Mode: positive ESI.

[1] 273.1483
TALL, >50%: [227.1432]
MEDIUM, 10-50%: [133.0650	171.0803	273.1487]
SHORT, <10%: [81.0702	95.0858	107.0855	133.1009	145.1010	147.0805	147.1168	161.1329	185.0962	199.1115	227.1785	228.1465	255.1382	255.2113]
Ion formula C17H21O3+; adduct and structure open. Confidence 1.00. Elutes at 4.2 min.
Peaks: 81.0702 = C6H9+ | 95.0858 = C7H11+ | 107.0855 = C8H11+ | 133.0650 = C9H9O+ | 133.1009 = C10H13+ | 145.1010 = C11H13+ | 147.0805 = C10H11O+ | 147.1168 = C11H15+ | 171.0803 = C12H11O+ | 185.0962 = C13H13O+ (loss of C4H8O2) | 199.1115 = C14H15O+ (loss of C3H6O2) | 227.1432 = C16H19O+ (loss of CH2O2) | 255.1382 = C17H19O2+ (loss of H2O) | 273.1487 = C17H21O3+ (precursor)

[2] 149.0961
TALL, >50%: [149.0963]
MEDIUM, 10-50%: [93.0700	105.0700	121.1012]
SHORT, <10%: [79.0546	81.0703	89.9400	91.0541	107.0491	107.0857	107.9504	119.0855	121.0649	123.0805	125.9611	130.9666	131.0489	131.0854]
Ion formula C10H13O+; adduct and structure open. Confidence 1.00. Elutes at 4.1 min.
Peaks: 79.0546 = C6H7+ (loss of C4H6O) | 81.0703 = C6H9+ (loss of C4H4O) | 91.0541 = C7H7+ (loss of C3H6O) | 93.0700 = C7H9+ (loss of C3H4O) | 105.0700 = C8H9+ (loss of C2H4O) | 107.0491 = C7H7O+ (loss of C3H6) | 107.0857 = C8H11+ (loss of C2H2O) | 119.0855 = C9H11+ (loss of CH2O) | 121.0649 = C8H9O+ (loss of C2H4) | 121.1012 = C9H13+ (loss of CO) | 123.0805 = C8H11O+ (loss of C2H2) | 131.0854 = C10H11+ (loss of H2O) | 149.0963 = C10H13O+ (precursor)

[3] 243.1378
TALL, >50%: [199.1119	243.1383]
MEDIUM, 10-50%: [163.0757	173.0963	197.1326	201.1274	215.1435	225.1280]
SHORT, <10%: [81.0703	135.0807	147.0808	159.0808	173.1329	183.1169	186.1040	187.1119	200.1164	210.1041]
Ion formula C16H19O2+; adduct and structure open. Confidence 1.00. Elutes at 4.3 min.
Peaks: 81.0703 = C6H9+ | 135.0807 = C9H11O+ | 147.0808 = C10H11O+ (loss of C6H8O) | 159.0808 = C11H11O+ (loss of C5H8O) | 163.0757 = C10H11O2+ (loss of C6H8) | 173.0963 = C12H13O+ (loss of C4H6O) | 173.1329 = C13H17+ (loss of C3H2O2) | 183.1169 = C14H15+ (loss of C2H4O2) | 186.1040 = C13H14O+• | 187.1119 = C13H15O+ (loss of C3H4O) | 197.1326 = C15H17+ (loss of CH2O2) | 199.1119 = C14H15O+ (loss of C2H4O) | 201.1274 = C14H17O+ (loss of C2H2O) | 215.1435 = C15H19O+ (loss of CO) | 225.1280 = C16H17O+ (loss of H2O) | 243.1383 = C16H19O2+ (precursor)

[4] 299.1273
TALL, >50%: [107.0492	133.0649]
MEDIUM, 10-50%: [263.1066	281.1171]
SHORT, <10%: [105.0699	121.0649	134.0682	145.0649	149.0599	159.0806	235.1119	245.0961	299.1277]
Enterolactone, C18H18O4, [M+H]+, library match (level 2). SMILES O=C1OCC(Cc2cccc(O)c2)C1Cc1cccc(O)c1 Stereochemistry is not determined. Compound class: Furanoid lignans. Elutes at 4.2 min.
Peaks: 105.0699 = C8H9+ | 107.0492 = C7H7O+ from *Cc1cccc(O)c1 | 121.0649 = C8H9O+ | 133.0649 = C9H9O+ | 145.0649 = C10H9O+ | 149.0599 = C9H9O2+ | 159.0806 = C11H11O+ | 235.1119 = C17H15O+ (loss of CH2O2 + H2O) | 245.0961 = C18H13O+ (loss of 3 H2O) | 263.1066 = C18H15O2+ (loss of 2 H2O) | 281.1171 = C18H17O3+ (loss of H2O) | 299.1277 = C18H19O4+ (precursor)

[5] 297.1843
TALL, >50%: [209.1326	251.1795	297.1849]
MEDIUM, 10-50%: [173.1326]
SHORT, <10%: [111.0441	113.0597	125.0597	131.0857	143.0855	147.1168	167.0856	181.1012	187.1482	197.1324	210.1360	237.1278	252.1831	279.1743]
Ion formula C20H25O2+; adduct and structure open. Confidence 1.00. Elutes at 4.1 min.
Peaks: 111.0441 = C6H7O2+ | 113.0597 = C6H9O2+ | 125.0597 = C7H9O2+ | 131.0857 = C10H11+ | 143.0855 = C11H11+ | 147.1168 = C11H15+ | 167.0856 = C13H11+ | 173.1326 = C13H17+ | 181.1012 = C14H13+ | 187.1482 = C14H19+ | 197.1324 = C15H17+ | 209.1326 = C16H17+ (loss of C4H8O2) | 237.1278 = C17H17O+ (loss of C3H8O) | 251.1795 = C19H23+ (loss of CH2O2) | 279.1743 = C20H23O+ (loss of H2O) | 297.1849 = C20H25O2+ (precursor)

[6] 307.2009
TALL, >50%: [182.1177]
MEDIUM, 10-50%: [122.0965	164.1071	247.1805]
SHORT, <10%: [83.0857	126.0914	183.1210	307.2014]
Best ion formula, uncertain: C17H27N2O3+. Confidence 0.51. Elutes at 4.1 min.
Peaks: 83.0857 = C6H11+ | 122.0965 = C8H12N+ | 126.0914 = C7H12NO+ | 164.1071 = C10H14NO+ | 182.1177 = C10H16NO2+ | 247.1805 = C15H23N2O+ (loss of C2H4O2) | 307.2014 = C17H27N2O3+ (precursor)

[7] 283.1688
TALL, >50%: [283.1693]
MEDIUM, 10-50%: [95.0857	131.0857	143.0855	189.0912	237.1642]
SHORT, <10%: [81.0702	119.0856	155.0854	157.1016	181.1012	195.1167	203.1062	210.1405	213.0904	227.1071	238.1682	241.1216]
Ion formula C19H23O2+; adduct and structure open. May be an in-source fragment. Confidence 0.90. Elutes at 4.0 min.
Peaks: 81.0702 = C6H9+ | 95.0857 = C7H11+ | 119.0856 = C9H11+ | 131.0857 = C10H11+ | 143.0855 = C11H11+ | 155.0854 = C12H11+ | 157.1016 = C12H13+ | 181.1012 = C14H13+ | 189.0912 = C12H13O2+ (loss of C7H10) | 195.1167 = C15H15+ (loss of C4H8O2) | 203.1062 = C13H15O2+ (loss of C6H8) | 210.1405 = C16H18+• | 213.0904 = C14H13O2+ (loss of C5H10) | 227.1071 = C15H15O2+ (loss of C4H8) | 237.1642 = C18H21+ (loss of CH2O2) | 241.1216 = C16H17O2+ (loss of C3H6) | 283.1693 = C19H23O2+ (precursor)

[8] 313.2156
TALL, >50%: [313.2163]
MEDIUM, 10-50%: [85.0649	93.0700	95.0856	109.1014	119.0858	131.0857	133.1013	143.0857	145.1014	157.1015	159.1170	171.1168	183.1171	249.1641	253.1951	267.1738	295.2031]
Ion formula C21H29O2+; adduct and structure open. Confidence 1.00. Elutes at 4.3 min.
Peaks: 85.0649 = C5H9O+ | 93.0700 = C7H9+ | 95.0856 = C7H11+ | 109.1014 = C8H13+ | 119.0858 = C9H11+ | 131.0857 = C10H11+ | 133.1013 = C10H13+ | 143.0857 = C11H11+ | 145.1014 = C11H13+ | 157.1015 = C12H13+ | 159.1170 = C12H15+ | 171.1168 = C13H15+ | 183.1171 = C14H15+ | 249.1641 = C19H21+ (loss of C2H8O2) | 253.1951 = C19H25+ (loss of C2H4O2) | 267.1738 = C19H23O+ (loss of C2H6O) | 313.2163 = C21H29O2+ (precursor)
Possible structures (probability): 0.08 dydrogesterone, CC(=O)C1CCC2C3C=CC4=CC(=O)CCC4(C)C3CCC12C as [M+H]+ | 0.03 CC(=O)C1CCC2C3C=CC4=CC(O)CCC4(C)C3CC(O)C12C as [M+H-H2O]+ | 0.89 not listed

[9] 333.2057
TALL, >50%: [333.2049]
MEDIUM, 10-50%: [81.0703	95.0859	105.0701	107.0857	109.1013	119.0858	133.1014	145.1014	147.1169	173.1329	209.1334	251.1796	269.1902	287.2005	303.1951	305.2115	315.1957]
Ion formula C20H29O4+; adduct and structure open. Confidence 1.00. Elutes at 4.1 min.
Peaks: 81.0703 = C6H9+ | 95.0859 = C7H11+ | 105.0701 = C8H9+ | 107.0857 = C8H11+ | 109.1013 = C8H13+ | 119.0858 = C9H11+ | 133.1014 = C10H13+ | 145.1014 = C11H13+ | 147.1169 = C11H15+ | 173.1329 = C13H17+ | 251.1796 = C19H23+ (loss of CH6O4) | 269.1902 = C19H25O+ (loss of CH2O2 + H2O) | 287.2005 = C19H27O2+ (loss of CH2O2) | 303.1951 = C19H27O3+ (loss of CH2O) | 305.2115 = C19H29O3+ (loss of CO) | 315.1957 = C20H27O3+ (loss of H2O) | 333.2049 = C20H29O4+ (precursor)

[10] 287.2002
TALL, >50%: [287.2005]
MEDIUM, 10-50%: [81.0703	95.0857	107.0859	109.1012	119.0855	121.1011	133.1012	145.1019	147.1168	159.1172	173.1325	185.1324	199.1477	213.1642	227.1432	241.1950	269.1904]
Ion formula C19H27O2+; adduct and structure open. Confidence 0.99. Elutes at 4.1 min.
Peaks: 81.0703 = C6H9+ | 95.0857 = C7H11+ | 107.0859 = C8H11+ | 109.1012 = C8H13+ | 119.0855 = C9H11+ | 121.1011 = C9H13+ | 133.1012 = C10H13+ | 145.1019 = C11H13+ | 147.1168 = C11H15+ | 159.1172 = C12H15+ | 173.1325 = C13H17+ | 185.1324 = C14H17+ | 199.1477 = C15H19+ (loss of C4H8O2) | 213.1642 = C16H21+ (loss of C3H6O2) | 227.1432 = C16H19O+ (loss of C3H8O) | 241.1950 = C18H25+ (loss of CH2O2) | 269.1904 = C19H25O+ (loss of H2O) | 287.2005 = C19H27O2+ (precursor)

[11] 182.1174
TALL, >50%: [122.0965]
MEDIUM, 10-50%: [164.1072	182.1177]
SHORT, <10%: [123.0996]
Ion formula C10H16NO2+; adduct and structure open. Confidence 1.00. Elutes at 4.1 min.
Peaks: 122.0965 = C8H12N+ (loss of C2H4O2) | 164.1072 = C10H14NO+ (loss of H2O) | 182.1177 = C10H16NO2+ (precursor)

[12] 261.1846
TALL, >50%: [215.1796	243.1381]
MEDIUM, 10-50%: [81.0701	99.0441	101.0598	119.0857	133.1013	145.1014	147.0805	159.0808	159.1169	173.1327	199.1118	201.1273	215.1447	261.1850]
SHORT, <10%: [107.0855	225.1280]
C17H25O2+; most likely C17H24O2 as [M+H]+. No structure assigned. Confidence 0.91. Elutes at 4.1 min.
Peaks: 81.0701 = C6H9+ | 99.0441 = C5H7O2+ | 101.0598 = C5H9O2+ | 107.0855 = C8H11+ | 119.0857 = C9H11+ | 133.1013 = C10H13+ | 145.1014 = C11H13+ | 147.0805 = C10H11O+ | 159.0808 = C11H11O+ | 159.1169 = C12H15+ | 173.1327 = C13H17+ (loss of C4H8O2) | 199.1118 = C14H15O+ (loss of C3H10O) | 201.1273 = C14H17O+ (loss of C3H8O) | 215.1796 = C16H23+ (loss of CH2O2) | 261.1850 = C17H25O2+ (precursor)

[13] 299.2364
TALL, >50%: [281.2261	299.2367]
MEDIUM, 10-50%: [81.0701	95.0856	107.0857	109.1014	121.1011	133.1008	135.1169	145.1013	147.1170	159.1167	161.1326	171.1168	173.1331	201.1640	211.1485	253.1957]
Ion formula C21H31O+; adduct and structure open. Confidence 1.00. Elutes at 4.0 min.
Peaks: 81.0701 = C6H9+ | 95.0856 = C7H11+ | 107.0857 = C8H11+ | 109.1014 = C8H13+ | 121.1011 = C9H13+ | 133.1008 = C10H13+ | 135.1169 = C10H15+ | 145.1013 = C11H13+ | 147.1170 = C11H15+ | 159.1167 = C12H15+ | 161.1326 = C12H17+ | 171.1168 = C13H15+ | 173.1331 = C13H17+ | 201.1640 = C15H21+ (loss of C6H10O) | 211.1485 = C16H19+ (loss of C5H12O) | 253.1957 = C19H25+ (loss of C2H6O) | 281.2261 = C21H29+ (loss of H2O) | 299.2367 = C21H31O+ (precursor)
Possible structures for C21H32O2 [M+H-H2O]+ (probability): 0.25 5beta-pregnan-3,20-dione, CC(=O)C1CCC2C3CCC4CC(=O)CCC4(C)C3CCC12C | 0.04 C=C1CCC2C3CCC4CC(C)(O)CCC4(C=O)C3CCC12C | 0.71 not listed

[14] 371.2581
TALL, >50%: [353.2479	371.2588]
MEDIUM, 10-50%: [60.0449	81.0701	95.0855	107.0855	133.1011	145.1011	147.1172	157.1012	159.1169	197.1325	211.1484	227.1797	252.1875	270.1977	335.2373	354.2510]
Ion formula C24H35O3+; adduct and structure open. Confidence 1.00. Elutes at 4.2 min.
Peaks: 81.0701 = C6H9+ | 95.0855 = C7H11+ | 107.0855 = C8H11+ | 133.1011 = C10H13+ | 145.1011 = C11H13+ | 147.1172 = C11H15+ | 157.1012 = C12H13+ | 159.1169 = C12H15+ | 197.1325 = C15H17+ | 211.1484 = C16H19+ | 227.1797 = C17H23+ | 252.1875 = C19H24+• | 270.1977 = C19H26O+• | 335.2373 = C24H31O+ (loss of 2 H2O) | 353.2479 = C24H33O2+ (loss of H2O) | 371.2588 = C24H35O3+ (precursor)

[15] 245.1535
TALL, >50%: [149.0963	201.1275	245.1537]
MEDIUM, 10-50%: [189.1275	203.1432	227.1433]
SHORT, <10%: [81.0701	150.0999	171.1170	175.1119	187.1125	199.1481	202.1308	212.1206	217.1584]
Ion formula C16H21O2+; adduct and structure open. Likely class: Benzopyrans. Confidence 1.00. Elutes at 4.0 min.
Peaks: 81.0701 = C6H9+ | 149.0963 = C10H13O+ (loss of C6H8O) | 187.1125 = C13H15O+ (loss of C3H6O) | 189.1275 = C13H17O+ (loss of C3H4O) | 199.1481 = C15H19+ (loss of CH2O2) | 201.1275 = C14H17O+ (loss of C2H4O) | 203.1432 = C14H19O+ (loss of C2H2O) | 227.1433 = C16H19O+ (loss of H2O) | 245.1537 = C16H21O2+ (precursor)

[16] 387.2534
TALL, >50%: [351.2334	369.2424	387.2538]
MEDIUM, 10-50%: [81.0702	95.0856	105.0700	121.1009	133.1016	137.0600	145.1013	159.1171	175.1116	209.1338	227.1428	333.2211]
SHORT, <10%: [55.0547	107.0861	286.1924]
Ion formula C24H35O4+; adduct and structure open. Likely class: Steroids and steroid derivatives. Confidence 1.00. Elutes at 4.1 min.
Peaks: 55.0547 = C4H7+ | 81.0702 = C6H9+ | 95.0856 = C7H11+ | 105.0700 = C8H9+ | 107.0861 = C8H11+ | 121.1009 = C9H13+ | 133.1016 = C10H13+ | 137.0600 = C8H9O2+ | 145.1013 = C11H13+ | 159.1171 = C12H15+ | 175.1116 = C12H15O+ | 227.1428 = C16H19O+ | 286.1924 = C19H26O2+• | 333.2211 = C24H29O+ (loss of 3 H2O) | 351.2334 = C24H31O2+ (loss of 2 H2O) | 369.2424 = C24H33O3+ (loss of H2O) | 387.2538 = C24H35O4+ (precursor)

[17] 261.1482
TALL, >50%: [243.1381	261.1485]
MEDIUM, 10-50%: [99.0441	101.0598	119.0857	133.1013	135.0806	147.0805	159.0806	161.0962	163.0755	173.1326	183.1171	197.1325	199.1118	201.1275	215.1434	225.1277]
Ion formula C16H21O3+; adduct and structure open. Confidence 1.00. Elutes at 4.3 min.
Peaks: 99.0441 = C5H7O2+ | 101.0598 = C5H9O2+ | 119.0857 = C9H11+ | 133.1013 = C10H13+ | 135.0806 = C9H11O+ | 147.0805 = C10H11O+ | 159.0806 = C11H11O+ | 161.0962 = C11H13O+ | 163.0755 = C10H11O2+ (loss of C6H10O) | 173.1326 = C13H17+ (loss of C3H4O3) | 183.1171 = C14H15+ (loss of C2H6O3) | 197.1325 = C15H17+ (loss of CH2O2 + H2O) | 199.1118 = C14H15O+ (loss of C2H6O2) | 201.1275 = C14H17O+ (loss of C2H4O2) | 215.1434 = C15H19O+ (loss of CH2O2) | 225.1277 = C16H17O+ (loss of 2 H2O) | 243.1381 = C16H19O2+ (loss of H2O) | 261.1485 = C16H21O3+ (precursor)

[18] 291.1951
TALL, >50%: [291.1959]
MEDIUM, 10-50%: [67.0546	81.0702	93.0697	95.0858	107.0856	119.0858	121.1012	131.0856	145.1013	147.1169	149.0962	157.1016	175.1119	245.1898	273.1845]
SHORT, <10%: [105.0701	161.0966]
Ion formula C18H27O3+; adduct and structure open. Confidence 1.00. Elutes at 4.1 min.
Peaks: 67.0546 = C5H7+ | 81.0702 = C6H9+ | 93.0697 = C7H9+ | 95.0858 = C7H11+ | 105.0701 = C8H9+ | 107.0856 = C8H11+ | 119.0858 = C9H11+ | 121.1012 = C9H13+ | 131.0856 = C10H11+ | 145.1013 = C11H13+ | 147.1169 = C11H15+ | 149.0962 = C10H13O+ | 157.1016 = C12H13+ | 161.0966 = C11H13O+ | 175.1119 = C12H15O+ | 245.1898 = C17H25O+ (loss of CH2O2) | 273.1845 = C18H25O2+ (loss of H2O) | 291.1959 = C18H27O3+ (precursor)

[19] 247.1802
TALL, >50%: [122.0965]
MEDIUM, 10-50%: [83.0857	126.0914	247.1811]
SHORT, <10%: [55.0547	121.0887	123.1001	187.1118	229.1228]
Ion formula C15H23N2O+; adduct and structure open. Confidence 0.98. Elutes at 4.1 min.
Peaks: 55.0547 = C4H7+ | 83.0857 = C6H11+ | 122.0965 = C8H12N+ | 126.0914 = C7H12NO+ | 247.1811 = C15H23N2O+ (precursor)

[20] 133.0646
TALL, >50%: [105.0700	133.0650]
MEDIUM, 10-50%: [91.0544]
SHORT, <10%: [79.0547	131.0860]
Ion formula C9H9O+; adduct and structure open. Confidence 1.00. Elutes at 4.3 min.
Peaks: 91.0544 = C7H7+ (loss of C2H2O) | 105.0700 = C8H9+ (loss of CO) | 133.0650 = C9H9O+ (precursor)

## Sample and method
Sample origin: Rattus norvegicus
Acquired on: Q Exactive
Preparation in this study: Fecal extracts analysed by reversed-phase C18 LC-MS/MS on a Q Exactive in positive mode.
Setting: normal light-dark cycle
Material: feces
Treatment: control diet
Dataset: ONR Primary - Rat - fecal
